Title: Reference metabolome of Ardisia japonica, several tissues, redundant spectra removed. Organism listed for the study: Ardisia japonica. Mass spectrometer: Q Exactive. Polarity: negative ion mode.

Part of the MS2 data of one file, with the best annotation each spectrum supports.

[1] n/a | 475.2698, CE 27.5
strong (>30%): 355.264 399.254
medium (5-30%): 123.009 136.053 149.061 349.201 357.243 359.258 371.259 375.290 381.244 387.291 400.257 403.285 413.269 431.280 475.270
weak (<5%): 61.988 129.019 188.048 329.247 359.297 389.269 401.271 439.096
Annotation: C27H39O7-; most likely C27H40O7 as [M-H]-. No structure assigned. Estimated probability 0.97.
Peak assignments: 136.053: C8H8O2-•; 149.061: C9H9O2-; 349.201: C20H29O5- (loss of C7H10O2); 355.264: C24H35O2- (loss of C3H4O5); 357.243: C23H33O3- (loss of C4H6O4); 359.258: C23H35O3- (loss of C4H4O4); 371.259: C24H35O3- (loss of C3H4O4); 375.290: C24H39O3- (loss of C3O4); 381.244: C25H33O3- (loss of C2H6O4); 387.291: C25H39O3- (loss of C2O4); 399.254: C25H35O4- (loss of C2H4O3); 403.285: C25H39O4- (loss of C2O3); 413.269: C26H37O4- (loss of CH2O3); 431.280: C26H39O5- (loss of CO2); 475.270: C27H39O7- precursor

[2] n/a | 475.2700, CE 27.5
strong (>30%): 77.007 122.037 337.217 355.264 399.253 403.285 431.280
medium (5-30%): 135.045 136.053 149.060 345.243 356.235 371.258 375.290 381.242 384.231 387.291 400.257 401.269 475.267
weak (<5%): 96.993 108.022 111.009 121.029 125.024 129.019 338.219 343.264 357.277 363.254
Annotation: C27H39O7-; most likely C27H40O7 as [M-H]-. No structure assigned. Estimated probability 0.95.
Peak assignments: 111.009: C5H3O3-; 122.037: C7H6O2-•; 125.024: C6H5O3-; 129.019: C5H5O4-; 135.045: C8H7O2-; 149.060: C9H9O2-; 337.217: C23H29O2- (loss of C4H10O5); 345.243: C22H33O3- (loss of C5H6O4); 355.264: C24H35O2- (loss of C3H4O5); 363.254: C22H35O4- (loss of C5H4O3); 375.290: C24H39O3- (loss of C3O4); 384.231: C24H32O4-•; 387.291: C25H39O3- (loss of C2O4); 399.253: C25H35O4- (loss of C2H4O3); 401.269: C25H37O4- (loss of C2H2O3); 403.285: C25H39O4- (loss of C2O3); 431.280: C26H39O5- (loss of CO2); 475.267: C27H39O7- precursor

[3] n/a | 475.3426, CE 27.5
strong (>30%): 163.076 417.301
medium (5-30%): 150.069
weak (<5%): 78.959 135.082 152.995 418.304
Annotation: C29H47O5-; most likely C29H48O5 as [M-H]-. No structure assigned. Class: Prenol lipids. Estimated probability 0.95.
Peak assignments: 135.082: C9H11O-; 163.076: C10H11O2-; 417.301: C26H41O4- (loss of C3H6O)
